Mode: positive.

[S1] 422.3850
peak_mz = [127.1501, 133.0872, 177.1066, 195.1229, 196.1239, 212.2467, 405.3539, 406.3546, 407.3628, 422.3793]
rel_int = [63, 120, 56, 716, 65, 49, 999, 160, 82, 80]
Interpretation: C23H52NO5+; most likely C23H48O5 as [M+NH4]+. No structure assigned. It comes off at 453 s.
Ranked candidates for C23H48O5 [M+NH4]+: 2-[2-[2-(2-pentadecoxyethoxy)ethoxy]ethoxy]ethanol, CCCCCCCCCCCCCCCOCCOCCOCCOCCO (46%) | CC(C)CCCC(C)CCCC(C)CCOCCOCCOCCOCCO (4%) | something else (50%)
Peak formulas, by exact mass: 422.3793: C23H52NO5+ precursor | 405.3539: C23H49O5+ | 195.1229: C8H19O5+

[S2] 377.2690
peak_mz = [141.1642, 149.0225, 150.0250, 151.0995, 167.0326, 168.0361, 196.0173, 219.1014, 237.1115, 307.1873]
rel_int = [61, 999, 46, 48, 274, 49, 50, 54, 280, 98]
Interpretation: C23H37O4+; most likely C23H36O4 as [M+H]+. No structure assigned. Likely class: Benzene and substituted derivatives. It comes off at 483 s.
Ranked candidates for C23H36O4 [M+H]+: 1-O-decyl 4-O-(3-methylbutyl) benzene-1,4-dicarboxylate, CCCCCCCCCCOC(=O)c1ccc(C(=O)OCCC(C)C)cc1 (9%) | 4-O-decan-2-yl 1-O-pentyl benzene-1,4-dicarboxylate, CCCCCCCCC(C)OC(=O)c1ccc(C(=O)OCCCCC)cc1 (4%) | 4-O-decyl 1-O-pentyl benzene-1,4-dicarboxylate, CCCCCCCCCCOC(=O)c1ccc(C(=O)OCCCCC)cc1 (4%) | 2-O-decan-2-yl 1-O-pentyl benzene-1,2-dicarboxylate, CCCCCCCCC(C)OC(=O)c1ccccc1C(=O)OCCCCC (4%) | something else (79%)
Peak formulas, by exact mass: 237.1115: C13H17O4+ | 219.1014: C13H15O3+ | 167.0326: C8H7O4+ | 149.0225: C8H5O3+ | 141.1642: C10H21+

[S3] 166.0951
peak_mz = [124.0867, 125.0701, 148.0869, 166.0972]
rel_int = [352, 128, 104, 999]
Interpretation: The ion is C8H12N3O+. It comes off at 460 s.
Peak formulas, by exact mass: 166.0972: C8H12N3O+ precursor | 148.0869: C8H10N3+ | 125.0701: C6H9N2O+ | 124.0867: C6H10N3+

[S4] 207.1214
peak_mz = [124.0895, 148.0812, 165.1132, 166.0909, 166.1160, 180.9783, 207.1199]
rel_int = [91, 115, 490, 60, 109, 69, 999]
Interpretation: The ion is C8H16N4NaO+. This ion alone may not settle the call. It comes off at 496 s.
Peak formulas, by exact mass: 207.1199: C8H16N4NaO+ precursor | 165.1132: C8H13N4+

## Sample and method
Organism: Homo sapiens
Instrument: maXis
Preparation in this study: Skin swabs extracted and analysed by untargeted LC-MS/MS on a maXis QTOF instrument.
Material: skin swab
Clinical group: psoriasis
Study: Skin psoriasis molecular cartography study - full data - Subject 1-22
